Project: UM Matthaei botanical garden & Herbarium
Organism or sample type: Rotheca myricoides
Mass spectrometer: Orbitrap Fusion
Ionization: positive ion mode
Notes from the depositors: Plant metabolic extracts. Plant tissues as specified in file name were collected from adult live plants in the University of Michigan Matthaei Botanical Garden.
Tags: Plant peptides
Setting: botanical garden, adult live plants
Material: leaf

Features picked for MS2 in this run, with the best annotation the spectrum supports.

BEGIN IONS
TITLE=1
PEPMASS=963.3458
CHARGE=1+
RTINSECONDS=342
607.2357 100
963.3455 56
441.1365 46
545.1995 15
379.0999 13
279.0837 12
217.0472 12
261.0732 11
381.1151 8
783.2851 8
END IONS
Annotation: Likely formula C44H60O22 ([M+Na]+, ion C44H60NaO22+). Likely class: Prenol lipids.
Annotated peaks: 217.0472 C10H10NaO4+ | 261.0732 C12H14NaO5+ | 279.0837 C12H16NaO6+ | 379.0999 C16H20NaO9+ | 381.1151 C16H22NaO9+ | 441.1365 C18H26NaO11+ | 545.1995 C26H34NaO11+ | 607.2357 C28H40NaO13+ | 783.2851 C38H48NaO16+ | 963.3455 C44H60NaO22+ (precursor)

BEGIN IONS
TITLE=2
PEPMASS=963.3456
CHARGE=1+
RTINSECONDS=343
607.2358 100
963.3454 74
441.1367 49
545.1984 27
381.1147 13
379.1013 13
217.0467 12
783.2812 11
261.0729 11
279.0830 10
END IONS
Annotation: Likely formula C44H60O22 ([M+Na]+, ion C44H60NaO22+). Likely class: Prenol lipids.
Annotated peaks: 217.0467 C10H10NaO4+ | 261.0729 C12H14NaO5+ | 279.0830 C12H16NaO6+ | 381.1147 C16H22NaO9+ | 441.1367 C18H26NaO11+ | 545.1984 C26H34NaO11+ | 607.2358 C28H40NaO13+ | 783.2812 C38H48NaO16+ | 963.3454 C44H60NaO22+ (precursor)

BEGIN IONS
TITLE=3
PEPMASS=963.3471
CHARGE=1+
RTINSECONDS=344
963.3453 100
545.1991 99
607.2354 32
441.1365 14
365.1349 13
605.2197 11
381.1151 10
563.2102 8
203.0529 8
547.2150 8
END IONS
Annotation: Likely formula C44H60O22 ([M+Na]+, ion C44H60NaO22+). Likely class: Prenol lipids.
Annotated peaks: 203.0529 C6H12NaO6+ | 365.1349 C20H22NaO5+ | 381.1151 C16H22NaO9+ | 441.1365 C18H26NaO11+ | 545.1991 C26H34NaO11+ | 547.2150 C26H36NaO11+ | 605.2197 C28H38NaO13+ | 607.2354 C28H40NaO13+ | 963.3453 C44H60NaO22+ (precursor)

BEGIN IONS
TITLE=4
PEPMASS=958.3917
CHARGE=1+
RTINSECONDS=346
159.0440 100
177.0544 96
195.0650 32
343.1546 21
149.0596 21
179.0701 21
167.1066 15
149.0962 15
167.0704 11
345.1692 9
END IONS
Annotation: Likely formula C44H60O22 ([M+NH4]+, ion C44H64NO22+). Another ion of the same compound would help confirm this.
Annotated peaks: 149.0596 C9H9O2+ | 149.0962 C10H13O+ | 159.0440 C10H7O2+ | 167.0704 C9H11O3+ | 167.1066 C10H15O2+ | 177.0544 C10H9O3+ | 179.0701 C10H11O3+ | 195.0650 C10H11O4+ | 343.1546 C20H23O5+ | 345.1692 C20H25O5+

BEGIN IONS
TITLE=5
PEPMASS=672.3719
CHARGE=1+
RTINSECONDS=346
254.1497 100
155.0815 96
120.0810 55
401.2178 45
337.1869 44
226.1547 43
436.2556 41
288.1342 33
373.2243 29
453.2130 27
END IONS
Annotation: Likely formula C33H49N7O8 ([M+H]+, ion C33H50N7O8+). Likely class: Carboxylic acids and derivatives.
Annotated peaks: 120.0810 C8H10N+ | 155.0815 C7H11N2O2+ | 226.1547 C11H20N3O2+ | 254.1497 C12H20N3O3+ | 288.1342 C15H18N3O3+ | 436.2556 C21H34N5O5+ | 453.2130 C24H29N4O5+

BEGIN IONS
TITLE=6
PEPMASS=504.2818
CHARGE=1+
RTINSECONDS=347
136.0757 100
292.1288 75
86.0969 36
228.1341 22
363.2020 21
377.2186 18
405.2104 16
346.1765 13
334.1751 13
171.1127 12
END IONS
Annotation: Likely formula C25H37N5O6 ([M+H]+, ion C25H38N5O6+). Likely class: Carboxylic acids and derivatives.
Annotated peaks: 86.0969 C5H12N+ | 136.0757 C8H10NO+ | 171.1127 C8H15N2O2+ | 228.1341 C10H18N3O3+ | 292.1288 C14H18N3O4+ | 334.1751 C17H24N3O4+ | 346.1765 C18H24N3O4+ | 363.2020 C18H27N4O4+ | 377.2186 C19H29N4O4+

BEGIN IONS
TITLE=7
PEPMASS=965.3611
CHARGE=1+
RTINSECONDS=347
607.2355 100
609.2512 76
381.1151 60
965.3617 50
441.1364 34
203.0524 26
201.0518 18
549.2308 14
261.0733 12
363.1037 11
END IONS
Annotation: Likely formula C44H62O22 ([M+Na]+, ion C44H62NaO22+). Likely class: Prenol lipids.
Annotated peaks: 201.0518 C10H10NaO3+ | 203.0524 C6H12NaO6+ | 261.0733 C12H14NaO5+ | 381.1151 C16H22NaO9+ | 441.1364 C18H26NaO11+ | 607.2355 C28H40NaO13+ | 609.2512 C28H42NaO13+ | 965.3617 C44H62NaO22+ (precursor)

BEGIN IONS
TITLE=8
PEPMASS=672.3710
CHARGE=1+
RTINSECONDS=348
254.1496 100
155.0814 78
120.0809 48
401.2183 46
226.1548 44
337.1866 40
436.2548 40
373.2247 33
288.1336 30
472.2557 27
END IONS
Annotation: Likely formula C33H49N7O8 ([M+H]+, ion C33H50N7O8+). Likely class: Carboxylic acids and derivatives.
Annotated peaks: 120.0809 C8H10N+ | 155.0814 C7H11N2O2+ | 226.1548 C11H20N3O2+ | 254.1496 C12H20N3O3+ | 288.1336 C15H18N3O3+ | 373.2247 C20H29N4O3+ | 436.2548 C21H34N5O5+ | 472.2557 C24H34N5O5+

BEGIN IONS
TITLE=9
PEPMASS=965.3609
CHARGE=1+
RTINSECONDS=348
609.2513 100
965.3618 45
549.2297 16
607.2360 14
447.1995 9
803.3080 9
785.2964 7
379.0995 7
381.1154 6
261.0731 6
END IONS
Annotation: Likely formula C44H62O22 ([M+Na]+, ion C44H62NaO22+). Likely class: Prenol lipids.
Annotated peaks: 261.0731 C12H14NaO5+ | 379.0995 C16H20NaO9+ | 381.1154 C16H22NaO9+ | 447.1995 C22H32NaO8+ | 549.2297 C26H38NaO11+ | 607.2360 C28H40NaO13+ | 609.2513 C28H42NaO13+ | 785.2964 C38H50NaO16+ | 803.3080 C38H52NaO17+ | 965.3618 C44H62NaO22+ (precursor)

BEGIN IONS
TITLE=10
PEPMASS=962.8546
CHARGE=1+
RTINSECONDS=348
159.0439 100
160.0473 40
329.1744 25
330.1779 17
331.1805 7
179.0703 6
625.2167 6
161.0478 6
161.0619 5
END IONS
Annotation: Unassigned.

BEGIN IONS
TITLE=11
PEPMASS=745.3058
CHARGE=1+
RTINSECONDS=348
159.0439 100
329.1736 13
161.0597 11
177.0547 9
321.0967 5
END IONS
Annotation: No annotation.

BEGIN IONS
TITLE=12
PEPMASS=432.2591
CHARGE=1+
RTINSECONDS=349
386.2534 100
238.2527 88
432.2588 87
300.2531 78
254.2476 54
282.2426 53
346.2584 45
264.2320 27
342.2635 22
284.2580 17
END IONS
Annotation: Likely formula C21H37NO8 ([M+H]+, ion C21H38NO8+). Likely class: Carboxylic acids and derivatives.
Annotated peaks: 238.2527 C16H32N+ | 254.2476 C16H32NO+ | 264.2320 C17H30NO+ | 282.2426 C17H32NO2+ | 284.2580 C17H34NO2+ | 300.2531 C17H34NO3+ | 342.2635 C19H36NO4+ (loss of C2H2O4) | 346.2584 C18H36NO5+ (loss of C3H2O3) | 386.2534 C20H36NO6+ (loss of CH2O2) | 432.2588 C21H38NO8+ (precursor)

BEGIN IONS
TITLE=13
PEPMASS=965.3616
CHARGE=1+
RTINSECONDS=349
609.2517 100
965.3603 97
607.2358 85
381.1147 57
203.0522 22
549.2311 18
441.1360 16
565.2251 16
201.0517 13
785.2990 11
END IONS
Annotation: Likely formula C44H62O22 ([M+Na]+, ion C44H62NaO22+). Likely class: Prenol lipids.
Annotated peaks: 201.0517 C10H10NaO3+ | 203.0522 C6H12NaO6+ | 381.1147 C16H22NaO9+ | 565.2251 C26H38NaO12+ | 607.2358 C28H40NaO13+ | 785.2990 C38H50NaO16+ | 965.3603 C44H62NaO22+ (precursor)

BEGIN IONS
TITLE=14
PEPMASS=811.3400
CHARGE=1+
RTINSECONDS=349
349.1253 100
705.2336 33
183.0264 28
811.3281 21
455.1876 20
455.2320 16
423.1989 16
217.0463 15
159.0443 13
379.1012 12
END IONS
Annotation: Unknown.

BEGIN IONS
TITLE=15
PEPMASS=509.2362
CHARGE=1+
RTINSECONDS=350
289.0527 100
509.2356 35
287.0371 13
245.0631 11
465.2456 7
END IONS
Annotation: Likely formula C24H38O10 ([M+Na]+, ion C24H38NaO10+).
Annotated peaks: 245.0631 C8H14NaO7+ | 287.0371 C9H12NaO9+ | 289.0527 C9H14NaO9+ | 465.2456 C23H38NaO8+ (loss of CO2) | 509.2356 C24H38NaO10+ (precursor)

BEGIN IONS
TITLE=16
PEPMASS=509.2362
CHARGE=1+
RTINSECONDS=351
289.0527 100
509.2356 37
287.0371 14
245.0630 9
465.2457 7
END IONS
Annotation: Likely formula C24H38O10 ([M+Na]+, ion C24H38NaO10+).
Annotated peaks: 245.0630 C8H14NaO7+ | 287.0371 C9H12NaO9+ | 289.0527 C9H14NaO9+ | 465.2457 C23H38NaO8+ (loss of CO2) | 509.2356 C24H38NaO10+ (precursor)

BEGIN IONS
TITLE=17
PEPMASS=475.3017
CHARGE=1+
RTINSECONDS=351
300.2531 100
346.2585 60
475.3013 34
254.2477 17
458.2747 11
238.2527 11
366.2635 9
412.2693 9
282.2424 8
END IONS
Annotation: Best ion formula, uncertain: C23H43N2O8+.
Annotated peaks: 238.2527 C16H32N+ | 254.2477 C16H32NO+ | 282.2424 C17H32NO2+ | 300.2531 C17H34NO3+ | 346.2585 C18H36NO5+ | 366.2635 C21H36NO4+ | 412.2693 C22H38NO6+ (loss of CH5NO2) | 458.2747 C23H40NO8+ (loss of NH3) | 475.3013 C23H43N2O8+ (precursor)

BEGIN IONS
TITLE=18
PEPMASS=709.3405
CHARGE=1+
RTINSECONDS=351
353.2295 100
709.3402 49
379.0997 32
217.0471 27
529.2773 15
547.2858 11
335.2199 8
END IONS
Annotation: Likely formula C34H54O14 ([M+Na]+, ion C34H54NaO14+).
Annotated peaks: 217.0471 C10H10NaO4+ | 335.2199 C18H32NaO4+ | 353.2295 C18H34NaO5+ | 379.0997 C16H20NaO9+ | 529.2773 C28H42NaO8+ | 547.2858 C28H44NaO9+ | 709.3402 C34H54NaO14+ (precursor)

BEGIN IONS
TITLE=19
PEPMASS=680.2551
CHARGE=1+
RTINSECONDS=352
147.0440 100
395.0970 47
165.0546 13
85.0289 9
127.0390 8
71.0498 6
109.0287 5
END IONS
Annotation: Likely formula C32H38O15 ([M+NH4]+, ion C32H42NO15+). Likely class: Cinnamic acids and derivatives.
Annotated peaks: 71.0498 C4H7O+ | 85.0289 C4H5O2+ | 109.0287 C6H5O2+ | 127.0390 C6H7O3+ | 147.0440 C9H7O2+ | 165.0546 C9H9O3+ | 395.0970 C18H19O10+

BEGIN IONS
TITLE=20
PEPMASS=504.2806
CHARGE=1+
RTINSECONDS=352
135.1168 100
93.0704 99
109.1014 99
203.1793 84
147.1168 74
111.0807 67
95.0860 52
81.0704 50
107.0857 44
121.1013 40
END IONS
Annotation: Likely formula C24H38O10 ([M+NH4]+, ion C24H42NO10+). Likely class: Prenol lipids.
Annotated peaks: 81.0704 C6H9+ | 93.0704 C7H9+ | 95.0860 C7H11+ | 107.0857 C8H11+ | 109.1014 C8H13+ | 111.0807 C7H11O+ | 121.1013 C9H13+ | 135.1168 C10H15+ | 147.1168 C11H15+ | 203.1793 C15H23+

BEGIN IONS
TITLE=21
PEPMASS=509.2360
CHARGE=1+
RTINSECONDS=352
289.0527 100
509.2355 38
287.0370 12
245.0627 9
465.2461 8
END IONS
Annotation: Likely formula C24H38O10 ([M+Na]+, ion C24H38NaO10+).
Annotated peaks: 245.0627 C8H14NaO7+ | 287.0370 C9H12NaO9+ | 289.0527 C9H14NaO9+ | 465.2461 C23H38NaO8+ (loss of CO2) | 509.2355 C24H38NaO10+ (precursor)

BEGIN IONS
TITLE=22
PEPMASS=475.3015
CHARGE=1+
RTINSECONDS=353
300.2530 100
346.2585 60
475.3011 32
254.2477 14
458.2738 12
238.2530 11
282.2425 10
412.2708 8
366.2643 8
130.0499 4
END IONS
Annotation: Best ion formula, uncertain: C23H43N2O8+.
Annotated peaks: 130.0499 C5H8NO3+ | 238.2530 C16H32N+ | 254.2477 C16H32NO+ | 282.2425 C17H32NO2+ | 300.2530 C17H34NO3+ | 346.2585 C18H36NO5+ | 366.2643 C21H36NO4+ | 412.2708 C22H38NO6+ (loss of CH5NO2) | 458.2738 C23H40NO8+ (loss of NH3) | 475.3011 C23H43N2O8+ (precursor)

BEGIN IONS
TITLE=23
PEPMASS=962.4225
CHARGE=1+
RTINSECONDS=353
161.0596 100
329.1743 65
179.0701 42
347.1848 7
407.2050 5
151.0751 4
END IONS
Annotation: Likely formula C44H64O22 ([M+NH4]+, ion C44H68NO22+). Likely class: Prenol lipids. Another ion of the same compound would help confirm this.
Annotated peaks: 151.0751 C9H11O2+ | 161.0596 C10H9O2+ | 179.0701 C10H11O3+ | 329.1743 C20H25O4+ | 347.1848 C20H27O5+ | 407.2050 C22H31O7+

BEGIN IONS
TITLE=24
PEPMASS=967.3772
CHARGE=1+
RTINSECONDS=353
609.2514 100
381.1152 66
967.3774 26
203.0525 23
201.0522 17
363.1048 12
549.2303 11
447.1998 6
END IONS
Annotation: Likely formula C44H64O22 ([M+Na]+, ion C44H64NaO22+). Likely class: Prenol lipids.
Annotated peaks: 201.0522 C10H10NaO3+ | 203.0525 C6H12NaO6+ | 363.1048 C16H20NaO8+ | 381.1152 C16H22NaO9+ | 549.2303 C26H38NaO11+ | 609.2514 C28H42NaO13+ | 967.3774 C44H64NaO22+ (precursor)

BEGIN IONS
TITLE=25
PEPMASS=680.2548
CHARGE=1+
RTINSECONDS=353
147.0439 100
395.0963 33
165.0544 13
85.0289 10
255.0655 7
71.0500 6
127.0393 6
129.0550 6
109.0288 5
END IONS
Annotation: Likely formula C32H38O15 ([M+NH4]+, ion C32H42NO15+). Likely class: Cinnamic acids and derivatives.
Annotated peaks: 71.0500 C4H7O+ | 85.0289 C4H5O2+ | 109.0288 C6H5O2+ | 127.0393 C6H7O3+ | 129.0550 C6H9O3+ | 147.0439 C9H7O2+ | 165.0544 C9H9O3+ | 255.0655 C15H11O4+ | 395.0963 C18H19O10+

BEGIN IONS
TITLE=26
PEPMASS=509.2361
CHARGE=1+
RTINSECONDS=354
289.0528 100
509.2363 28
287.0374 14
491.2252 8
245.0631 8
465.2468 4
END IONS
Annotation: Likely formula C24H38O10 ([M+Na]+, ion C24H38NaO10+).
Annotated peaks: 245.0631 C8H14NaO7+ | 287.0374 C9H12NaO9+ | 289.0528 C9H14NaO9+ | 465.2468 C23H38NaO8+ (loss of CO2) | 491.2252 C24H36NaO9+ (loss of H2O) | 509.2363 C24H38NaO10+ (precursor)

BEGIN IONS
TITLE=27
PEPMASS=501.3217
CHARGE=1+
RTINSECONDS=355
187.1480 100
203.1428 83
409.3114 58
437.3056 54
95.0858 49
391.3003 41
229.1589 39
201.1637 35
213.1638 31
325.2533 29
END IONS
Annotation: Composition C30H45O6+; not identified further.
Annotated peaks: 95.0858 C7H11+ | 187.1480 C14H19+ | 201.1637 C15H21+ | 203.1428 C14H19O+ | 213.1638 C16H21+ | 229.1589 C16H21O+ | 325.2533 C23H33O+ | 391.3003 C28H39O+ | 409.3114 C28H41O2+ (loss of C2H4O4) | 437.3056 C29H41O3+ (loss of CH2O2 + H2O)

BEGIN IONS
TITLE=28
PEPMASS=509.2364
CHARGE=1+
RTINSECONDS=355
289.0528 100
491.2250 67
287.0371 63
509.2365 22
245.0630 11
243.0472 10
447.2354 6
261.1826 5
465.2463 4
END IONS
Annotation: Likely formula C24H38O10 ([M+Na]+, ion C24H38NaO10+).
Annotated peaks: 243.0472 C8H12NaO7+ | 245.0630 C8H14NaO7+ | 261.1826 C15H26NaO2+ | 287.0371 C9H12NaO9+ | 289.0528 C9H14NaO9+ | 447.2354 C23H36NaO7+ (loss of CH2O3) | 465.2463 C23H38NaO8+ (loss of CO2) | 491.2250 C24H36NaO9+ (loss of H2O) | 509.2365 C24H38NaO10+ (precursor)

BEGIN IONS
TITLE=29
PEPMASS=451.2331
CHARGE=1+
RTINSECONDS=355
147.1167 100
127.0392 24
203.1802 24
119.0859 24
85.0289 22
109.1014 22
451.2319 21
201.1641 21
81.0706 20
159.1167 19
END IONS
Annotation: Composition C24H35O8+; not identified further. Likely class: Prenol lipids.
Annotated peaks: 81.0706 C6H9+ | 85.0289 C4H5O2+ | 109.1014 C8H13+ | 119.0859 C9H11+ | 127.0392 C6H7O3+ | 147.1167 C11H15+ | 159.1167 C12H15+ | 201.1641 C15H21+ | 203.1802 C15H23+ | 451.2319 C24H35O8+ (precursor)

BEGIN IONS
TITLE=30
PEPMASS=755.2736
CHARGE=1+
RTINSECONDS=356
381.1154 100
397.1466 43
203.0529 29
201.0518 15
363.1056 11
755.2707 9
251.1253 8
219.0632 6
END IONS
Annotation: No confident match or formula.

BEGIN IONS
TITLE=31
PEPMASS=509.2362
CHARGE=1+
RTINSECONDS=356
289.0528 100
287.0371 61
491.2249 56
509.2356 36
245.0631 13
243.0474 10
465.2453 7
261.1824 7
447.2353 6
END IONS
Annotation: Likely formula C24H38O10 ([M+Na]+, ion C24H38NaO10+).
Annotated peaks: 243.0474 C8H12NaO7+ | 245.0631 C8H14NaO7+ | 261.1824 C15H26NaO2+ | 287.0371 C9H12NaO9+ | 289.0528 C9H14NaO9+ | 447.2353 C23H36NaO7+ (loss of CH2O3) | 465.2453 C23H38NaO8+ (loss of CO2) | 491.2249 C24H36NaO9+ (loss of H2O) | 509.2356 C24H38NaO10+ (precursor)

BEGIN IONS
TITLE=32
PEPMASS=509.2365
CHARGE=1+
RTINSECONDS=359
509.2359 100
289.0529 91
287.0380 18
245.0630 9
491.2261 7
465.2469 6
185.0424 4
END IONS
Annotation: Likely formula C24H38O10 ([M+Na]+, ion C24H38NaO10+).
Annotated peaks: 185.0424 C6H10NaO5+ | 245.0630 C8H14NaO7+ | 287.0380 C9H12NaO9+ | 289.0529 C9H14NaO9+ | 465.2469 C23H38NaO8+ (loss of CO2) | 491.2261 C24H36NaO9+ (loss of H2O) | 509.2359 C24H38NaO10+ (precursor)

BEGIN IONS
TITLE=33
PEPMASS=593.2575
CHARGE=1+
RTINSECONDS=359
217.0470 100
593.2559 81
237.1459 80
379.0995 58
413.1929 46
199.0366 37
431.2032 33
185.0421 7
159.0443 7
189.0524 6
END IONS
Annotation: Likely formula C28H42O12 ([M+Na]+, ion C28H42NaO12+).
Annotated peaks: 159.0443 C10H7O2+ | 185.0421 C6H10NaO5+ | 189.0524 C9H10NaO3+ | 199.0366 C10H8NaO3+ | 217.0470 C10H10NaO4+ | 237.1459 C12H22NaO3+ | 379.0995 C16H20NaO9+ | 413.1929 C22H30NaO6+ | 431.2032 C22H32NaO7+ | 593.2559 C28H42NaO12+ (precursor)

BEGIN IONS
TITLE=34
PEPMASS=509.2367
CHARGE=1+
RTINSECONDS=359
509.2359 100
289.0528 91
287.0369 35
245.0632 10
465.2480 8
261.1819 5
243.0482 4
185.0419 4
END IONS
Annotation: Likely formula C24H38O10 ([M+Na]+, ion C24H38NaO10+).
Annotated peaks: 185.0419 C6H10NaO5+ | 243.0482 C8H12NaO7+ | 245.0632 C8H14NaO7+ | 261.1819 C15H26NaO2+ | 287.0369 C9H12NaO9+ | 289.0528 C9H14NaO9+ | 465.2480 C23H38NaO8+ (loss of CO2) | 509.2359 C24H38NaO10+ (precursor)

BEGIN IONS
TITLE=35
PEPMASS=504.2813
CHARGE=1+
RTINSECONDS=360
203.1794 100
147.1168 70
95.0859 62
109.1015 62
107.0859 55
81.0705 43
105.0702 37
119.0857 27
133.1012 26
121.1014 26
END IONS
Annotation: Likely formula C24H38O10 ([M+NH4]+, ion C24H42NO10+). Likely class: Prenol lipids.
Annotated peaks: 81.0705 C6H9+ | 95.0859 C7H11+ | 105.0702 C8H9+ | 107.0859 C8H11+ | 109.1015 C8H13+ | 119.0857 C9H11+ | 121.1014 C9H13+ | 133.1012 C10H13+ | 147.1168 C11H15+ | 203.1794 C15H23+

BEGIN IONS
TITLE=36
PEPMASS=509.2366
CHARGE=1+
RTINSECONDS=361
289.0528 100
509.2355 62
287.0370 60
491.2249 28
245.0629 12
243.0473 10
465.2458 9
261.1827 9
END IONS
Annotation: Likely formula C24H38O10 ([M+Na]+, ion C24H38NaO10+).
Annotated peaks: 243.0473 C8H12NaO7+ | 245.0629 C8H14NaO7+ | 261.1827 C15H26NaO2+ | 287.0370 C9H12NaO9+ | 289.0528 C9H14NaO9+ | 465.2458 C23H38NaO8+ (loss of CO2) | 491.2249 C24H36NaO9+ (loss of H2O) | 509.2355 C24H38NaO10+ (precursor)

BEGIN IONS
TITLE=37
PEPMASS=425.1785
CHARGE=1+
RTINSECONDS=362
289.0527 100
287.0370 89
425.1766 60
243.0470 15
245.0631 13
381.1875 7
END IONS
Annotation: Likely formula C19H30O9 ([M+Na]+, ion C19H30NaO9+).
Candidates for C19H30O9 [M+Na]+, with the chance of each: 0.49 C=CC(C)(CCC=C(C)C)OC1OC(COC(=O)CC(=O)O)C(O)C(O)C1O | 0.18 CC(C)=CCCC(C)=CCOC1OC(COC(=O)CC(=O)O)C(O)C(O)C1O | 0.33 something else
Annotated peaks: 243.0470 C8H12NaO7+ | 245.0631 C8H14NaO7+ | 287.0370 C9H12NaO9+ | 289.0527 C9H14NaO9+ | 381.1875 C18H30NaO7+ (loss of CO2) | 425.1766 C19H30NaO9+ (precursor)

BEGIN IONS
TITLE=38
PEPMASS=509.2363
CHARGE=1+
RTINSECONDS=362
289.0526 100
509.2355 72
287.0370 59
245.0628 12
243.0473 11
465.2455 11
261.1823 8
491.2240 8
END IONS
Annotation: Likely formula C24H38O10 ([M+Na]+, ion C24H38NaO10+).
Annotated peaks: 243.0473 C8H12NaO7+ | 245.0628 C8H14NaO7+ | 261.1823 C15H26NaO2+ | 287.0370 C9H12NaO9+ | 289.0526 C9H14NaO9+ | 465.2455 C23H38NaO8+ (loss of CO2) | 491.2240 C24H36NaO9+ (loss of H2O) | 509.2355 C24H38NaO10+ (precursor)
